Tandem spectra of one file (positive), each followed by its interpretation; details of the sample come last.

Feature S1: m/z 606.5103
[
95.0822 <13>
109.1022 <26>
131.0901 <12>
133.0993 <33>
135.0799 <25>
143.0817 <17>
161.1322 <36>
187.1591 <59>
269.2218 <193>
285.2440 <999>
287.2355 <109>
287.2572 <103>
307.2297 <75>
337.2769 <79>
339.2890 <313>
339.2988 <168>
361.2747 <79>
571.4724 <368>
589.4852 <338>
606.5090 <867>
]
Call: [M+NH4]+ of DG 34:4, C37H64O5 (rule-based lipid annotation). Sum composition; the individual chains are not resolved. Observed at 418 s.
Assigned peaks: 285.2440 C17H33O3+ | 287.2572 C17H35O3+ | 339.2890 C21H39O3+ | 361.2747 C23H37O3+ | 571.4724 C37H63O4+ (H2O + NH3 lost) | 589.4852 C37H65O5+ (NH3 lost) | 606.5090 precursor

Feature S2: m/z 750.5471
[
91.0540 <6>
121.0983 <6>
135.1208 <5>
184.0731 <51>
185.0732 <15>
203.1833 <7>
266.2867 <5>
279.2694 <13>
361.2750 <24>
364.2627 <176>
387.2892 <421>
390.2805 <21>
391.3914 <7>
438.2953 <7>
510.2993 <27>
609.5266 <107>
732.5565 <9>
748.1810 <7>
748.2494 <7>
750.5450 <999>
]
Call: The ion is C43H77NO7P+. Likely class: Glycerophospholipids. Observed at 418 s.
Assigned peaks: 184.0731 C5H15NO4P+ | 361.2750 C23H37O3+ | 387.2892 C25H39O3+ | 390.2805 C27H36NO+ | 510.2993 C27H45NO6P+ | 609.5266 C41H69O3+ (C2H8NO4P lost) | 750.5450 precursor

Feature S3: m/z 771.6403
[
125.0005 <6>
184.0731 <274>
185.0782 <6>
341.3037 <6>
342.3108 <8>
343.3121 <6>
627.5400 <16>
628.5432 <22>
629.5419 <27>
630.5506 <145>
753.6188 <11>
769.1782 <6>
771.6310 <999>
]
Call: SM 39:2;O2, C44H87N2O6P, [M+H]+; sphingomyelin by its class-specific fragments. Observed at 421 s.
Assigned peaks: 184.0731 C5H15NO4P+ | 628.5432 C37H75NO4P+ (C7H13NO2 lost) | 771.6310 precursor

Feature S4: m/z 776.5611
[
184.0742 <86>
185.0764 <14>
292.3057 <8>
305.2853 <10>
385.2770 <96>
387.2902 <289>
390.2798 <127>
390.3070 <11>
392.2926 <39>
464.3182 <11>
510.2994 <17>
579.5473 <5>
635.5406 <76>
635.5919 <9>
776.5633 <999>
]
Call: The ion is C45H79NO7P+. Likely class: Glycerophospholipids. Observed at 423 s.
Assigned peaks: 184.0742 C5H15NO4P+ | 387.2902 C25H39O3+ | 392.2926 C20H43NO4P+ | 510.2994 C27H45NO6P+ | 635.5406 C43H71O3+ (C2H8NO4P lost) | 776.5633 precursor

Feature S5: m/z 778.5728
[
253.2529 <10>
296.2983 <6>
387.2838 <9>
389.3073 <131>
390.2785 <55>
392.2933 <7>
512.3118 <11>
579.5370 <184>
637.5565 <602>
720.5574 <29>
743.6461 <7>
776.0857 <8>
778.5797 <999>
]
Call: The ion is C45H81NO7P+. Likely class: Glycerophospholipids. Observed at 434 s.
Assigned peaks: 389.3073 C25H41O3+ | 579.5370 C37H71O4+ (C8H10NO3P lost) | 637.5565 C43H73O3+ (C2H8NO4P lost) | 778.5797 precursor

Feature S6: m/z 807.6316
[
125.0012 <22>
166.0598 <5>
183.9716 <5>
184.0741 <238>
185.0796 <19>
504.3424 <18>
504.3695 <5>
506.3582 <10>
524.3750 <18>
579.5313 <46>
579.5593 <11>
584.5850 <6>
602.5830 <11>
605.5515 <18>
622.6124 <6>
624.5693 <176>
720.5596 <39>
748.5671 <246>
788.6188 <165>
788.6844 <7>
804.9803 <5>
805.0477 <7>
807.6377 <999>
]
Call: The ion is C45H89N2NaO6P+. Likely class: Sphingolipids. Observed at 434 s.
Assigned peaks: 504.3424 C24H52NNaO6P+ | 506.3582 C24H54NNaO6P+ | 748.5671 C42H80NNaO6P+ (C3H9N lost) | 807.6377 precursor

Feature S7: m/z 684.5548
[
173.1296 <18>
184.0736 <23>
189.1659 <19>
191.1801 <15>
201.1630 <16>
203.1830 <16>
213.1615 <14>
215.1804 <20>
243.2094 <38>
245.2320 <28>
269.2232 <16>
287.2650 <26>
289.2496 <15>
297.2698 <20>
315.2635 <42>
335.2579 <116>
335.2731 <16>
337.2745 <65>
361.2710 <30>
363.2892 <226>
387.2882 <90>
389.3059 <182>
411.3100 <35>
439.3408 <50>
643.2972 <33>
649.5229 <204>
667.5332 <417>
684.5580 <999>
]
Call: DG 40:7, C43H70O5, [M+NH4]+; diacylglycerol by its class-specific fragments. Observed at 441 s.
Assigned peaks: 215.1804 C16H23+ | 335.2579 C21H35O3+ | 337.2745 C21H37O3+ | 363.2892 C23H39O3+ | 387.2882 C25H39O3+ | 389.3059 C25H41O3+ | 411.3100 C24H43O5+ | 439.3408 C26H47O5+ | 649.5229 C43H69O4+ (H2O + NH3 lost) | 667.5332 C43H71O5+ (NH3 lost) | 684.5580 precursor

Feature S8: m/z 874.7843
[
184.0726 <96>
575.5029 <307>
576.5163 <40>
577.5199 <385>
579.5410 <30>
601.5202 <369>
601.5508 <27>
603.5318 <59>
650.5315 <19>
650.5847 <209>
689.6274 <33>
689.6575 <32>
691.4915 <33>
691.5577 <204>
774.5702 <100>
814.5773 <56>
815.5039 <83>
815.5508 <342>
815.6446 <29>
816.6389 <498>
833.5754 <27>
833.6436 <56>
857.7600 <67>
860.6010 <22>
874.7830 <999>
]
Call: triacylglycerol; TG 52:3; C55H100O6; [M+NH4]+. Observed at 442 s.
Assigned peaks: 575.5029 C37H67O4+ | 577.5199 C37H69O4+ | 601.5202 C39H69O4+ | 857.7600 C55H101O6+ (NH3 lost) | 874.7830 precursor

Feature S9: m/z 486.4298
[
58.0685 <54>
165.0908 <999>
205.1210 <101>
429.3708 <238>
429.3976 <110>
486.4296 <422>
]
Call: The ion is C32H56NO2+. Observed at 455 s.
Candidates for C32H55NO2 [M+H]+, with the chance of each: C=CCNCc1c(O)c(C)c(C)c2c1CCC(C)(CCCC(C)CCCC(C)CCCC(C)C)O2: 0.16 | none of these: 0.84
Assigned peaks: 165.0908 C10H13O2+ | 429.3976 C29H51NO+• | 486.4296 precursor

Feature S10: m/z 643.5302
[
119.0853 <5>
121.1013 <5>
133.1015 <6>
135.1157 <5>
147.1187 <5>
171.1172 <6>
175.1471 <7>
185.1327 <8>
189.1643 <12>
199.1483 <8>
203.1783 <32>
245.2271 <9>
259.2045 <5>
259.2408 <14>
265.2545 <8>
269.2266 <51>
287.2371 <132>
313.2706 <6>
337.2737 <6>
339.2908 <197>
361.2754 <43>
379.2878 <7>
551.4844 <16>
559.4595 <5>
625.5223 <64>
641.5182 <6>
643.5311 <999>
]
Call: Likely formula C41H70O5 ([M+H]+, ion C41H71O5+). Observed at 456 s.
Assigned peaks: 189.1643 C14H21+ | 245.2271 C18H29+ | 269.2266 C20H29+ | 287.2371 C20H31O+ | 339.2908 C21H39O3+ | 361.2754 C23H37O3+ | 551.4844 C38H63O2+ (C3H8O3 lost) | 625.5223 C41H69O4+ (H2O lost) | 643.5311 precursor

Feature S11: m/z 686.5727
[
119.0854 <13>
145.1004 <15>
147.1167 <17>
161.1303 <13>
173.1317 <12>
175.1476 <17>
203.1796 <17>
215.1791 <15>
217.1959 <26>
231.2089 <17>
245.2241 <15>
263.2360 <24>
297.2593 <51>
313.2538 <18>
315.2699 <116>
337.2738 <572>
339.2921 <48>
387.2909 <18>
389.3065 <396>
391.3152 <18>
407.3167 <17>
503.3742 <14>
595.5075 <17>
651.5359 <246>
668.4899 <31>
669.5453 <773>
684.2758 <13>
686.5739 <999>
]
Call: diacylglycerol; DG 18:2_22:4; C43H72O5; [M+NH4]+. Observed at 456 s.
Assigned peaks: 297.2593 C22H33+ | 315.2699 C22H35O+ | 337.2738 C21H37O3+ | 389.3065 C25H41O3+ | 651.5359 C43H71O4+ (H2O + NH3 lost) | 669.5453 C43H73O5+ (NH3 lost) | 686.5739 precursor

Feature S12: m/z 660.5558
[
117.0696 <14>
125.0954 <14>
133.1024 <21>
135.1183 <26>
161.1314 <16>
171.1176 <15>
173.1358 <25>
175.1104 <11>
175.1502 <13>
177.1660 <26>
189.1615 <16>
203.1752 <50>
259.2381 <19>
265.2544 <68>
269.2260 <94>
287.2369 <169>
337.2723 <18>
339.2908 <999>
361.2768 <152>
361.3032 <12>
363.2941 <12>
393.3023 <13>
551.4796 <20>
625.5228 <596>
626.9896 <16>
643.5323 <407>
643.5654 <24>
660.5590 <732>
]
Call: Head-group and chain ions give diacylglycerol: DG 18:1_20:4, C41H70O5, [M+NH4]+. Chain lengths come from the fragments; sn-positions and double-bond positions are open. Observed at 460 s.
Assigned peaks: 265.2544 C18H33O+ | 269.2260 C20H29+ | 287.2369 C20H31O+ | 339.2908 C21H39O3+ | 361.2768 C26H35N+• | 625.5228 C41H69O4+ (H2O + NH3 lost) | 643.5323 C41H71O5+ (NH3 lost) | 660.5590 precursor

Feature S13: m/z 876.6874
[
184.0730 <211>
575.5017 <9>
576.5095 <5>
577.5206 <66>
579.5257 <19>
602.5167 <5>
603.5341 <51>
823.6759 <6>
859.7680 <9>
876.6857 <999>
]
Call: Lipid: PC O-44:6 (C52H94NO7P, [M+H]+). Observed at 477 s.
Assigned peaks: 184.0730 C5H15NO4P+ | 575.5017 C37H67O4+ | 577.5206 C37H69O4+ | 603.5341 C39H71O4+ | 876.6857 precursor

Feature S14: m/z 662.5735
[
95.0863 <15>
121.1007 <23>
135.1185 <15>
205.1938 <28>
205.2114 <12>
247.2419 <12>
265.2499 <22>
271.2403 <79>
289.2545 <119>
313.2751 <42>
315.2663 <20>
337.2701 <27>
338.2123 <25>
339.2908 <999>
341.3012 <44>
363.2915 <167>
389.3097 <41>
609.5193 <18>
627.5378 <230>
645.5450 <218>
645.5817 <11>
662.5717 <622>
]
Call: diacylglycerol; DG 18:1_20:3; C41H72O5; [M+NH4]+. Chain lengths come from the fragments; sn-positions and double-bond positions are open. Observed at 478 s.
Assigned peaks: 289.2545 C20H33O+ | 313.2751 C19H37O3+ | 339.2908 C21H39O3+ | 363.2915 C23H39O3+ | 627.5378 C41H71O4+ (H2O + NH3 lost) | 645.5450 C41H73O5+ (NH3 lost) | 662.5717 precursor

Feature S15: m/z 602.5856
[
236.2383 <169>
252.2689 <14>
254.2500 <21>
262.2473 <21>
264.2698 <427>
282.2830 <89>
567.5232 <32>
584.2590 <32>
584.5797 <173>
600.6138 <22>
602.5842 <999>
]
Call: ceramide; Cer 40:2;O2; C40H77NO3; [M+H-H2O]+. Observed at 481 s.
Assigned peaks: 236.2383 C16H30N+ | 264.2698 C18H34N+ | 584.5797 C40H74NO+ (H2O lost) | 602.5842 precursor

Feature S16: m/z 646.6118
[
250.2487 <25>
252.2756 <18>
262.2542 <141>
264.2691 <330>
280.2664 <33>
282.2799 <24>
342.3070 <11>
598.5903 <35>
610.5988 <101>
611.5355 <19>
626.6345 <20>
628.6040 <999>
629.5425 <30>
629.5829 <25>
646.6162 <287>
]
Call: ceramide; Cer 42:3;O2; C42H79NO3; [M+H]+. Only the total of carbons and double bonds is known. Observed at 488 s.
Assigned peaks: 262.2542 C18H32N+ | 264.2691 C18H34N+ | 628.6040 C42H78NO2+ (H2O lost) | 646.6162 precursor

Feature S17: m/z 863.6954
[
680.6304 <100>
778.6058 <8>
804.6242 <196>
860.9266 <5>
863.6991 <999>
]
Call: Likely formula C49H97N2O6P ([M+Na]+, ion C49H97N2NaO6P+). Likely class: Sphingolipids. Observed at 499 s.
Assigned peaks: 778.6058 C44H86NNaO6P+ (C5H11N lost) | 804.6242 C46H88NNaO6P+ (C3H9N lost) | 863.6991 precursor

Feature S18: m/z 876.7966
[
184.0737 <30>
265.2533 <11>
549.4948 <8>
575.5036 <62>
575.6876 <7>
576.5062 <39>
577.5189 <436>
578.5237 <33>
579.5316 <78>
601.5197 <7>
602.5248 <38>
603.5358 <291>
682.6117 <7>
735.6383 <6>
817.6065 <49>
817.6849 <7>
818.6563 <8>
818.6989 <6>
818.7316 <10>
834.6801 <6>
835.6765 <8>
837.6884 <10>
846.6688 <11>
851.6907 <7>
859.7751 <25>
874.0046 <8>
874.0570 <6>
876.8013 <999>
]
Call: Likely formula C55H102O6 ([M+NH4]+, ion C55H106NO6+). Observed at 503 s.
Assigned peaks: 575.5036 C37H67O4+ | 577.5189 C37H69O4+ | 603.5358 C39H71O4+ | 859.7751 C55H103O6+ (NH3 lost) | 876.8013 precursor

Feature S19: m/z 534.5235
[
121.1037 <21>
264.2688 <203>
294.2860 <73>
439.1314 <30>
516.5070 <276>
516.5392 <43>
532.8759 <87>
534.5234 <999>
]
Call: Head-group and chain ions give ceramide: Cer 18:1;O2/17:0, C35H69NO3, [M+H-H2O]+. Observed at 508 s.
Assigned peaks: 264.2688 C18H34N+ | 534.5234 precursor

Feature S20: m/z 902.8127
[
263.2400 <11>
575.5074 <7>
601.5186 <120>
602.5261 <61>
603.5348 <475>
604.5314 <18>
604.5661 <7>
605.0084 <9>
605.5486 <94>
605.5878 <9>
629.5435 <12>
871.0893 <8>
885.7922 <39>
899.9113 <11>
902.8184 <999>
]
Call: Best ion formula, uncertain: C57H108NO6+. Observed at 510 s.
Assigned peaks: 601.5186 C39H69O4+ | 602.5261 C39H70O4+• | 603.5348 C39H71O4+ | 605.5486 C39H73O4+ | 885.7922 C57H105O6+ (NH3 lost) | 902.8184 precursor

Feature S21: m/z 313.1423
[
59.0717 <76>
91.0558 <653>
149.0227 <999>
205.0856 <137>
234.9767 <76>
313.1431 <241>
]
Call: Benzyl butyl phthalate, CCCCOC(=O)c1ccccc1C(=O)OCc1ccccc1 or a close isomer (C19H20O4, [M+H]+). Observed at 511 s.
Candidates for C19H20O4 [M+H]+, with the chance of each: Benzyl butyl phthalate, CCCCOC(=O)c1ccccc1C(=O)OCc1ccccc1: 0.45 | none of these: 0.55
Assigned peaks: 149.0227 C8H5O3+ (C11H16O lost) | 205.0856 C12H13O3+ (C7H8O lost) | 313.1431 precursor

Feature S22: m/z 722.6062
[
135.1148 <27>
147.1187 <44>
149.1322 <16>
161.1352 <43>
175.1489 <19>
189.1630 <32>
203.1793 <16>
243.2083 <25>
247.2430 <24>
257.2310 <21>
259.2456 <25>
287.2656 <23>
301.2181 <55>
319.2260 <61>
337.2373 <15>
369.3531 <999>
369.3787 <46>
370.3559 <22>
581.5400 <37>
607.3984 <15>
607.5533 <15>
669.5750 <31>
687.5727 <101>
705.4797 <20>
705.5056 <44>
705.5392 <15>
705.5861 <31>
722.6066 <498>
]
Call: [M+NH4]+ of CE 20:4;O2, C47H76O4. Observed at 524 s.
Assigned peaks: 301.2181 C20H29O2+ | 319.2260 C20H31O3+ | 369.3531 C27H45+ | 687.5727 C47H75O3+ (H2O + NH3 lost) | 722.6066 precursor

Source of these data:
Study organism: Homo sapiens/Rattus norvegicus
Method: QTOF positive mode
Study: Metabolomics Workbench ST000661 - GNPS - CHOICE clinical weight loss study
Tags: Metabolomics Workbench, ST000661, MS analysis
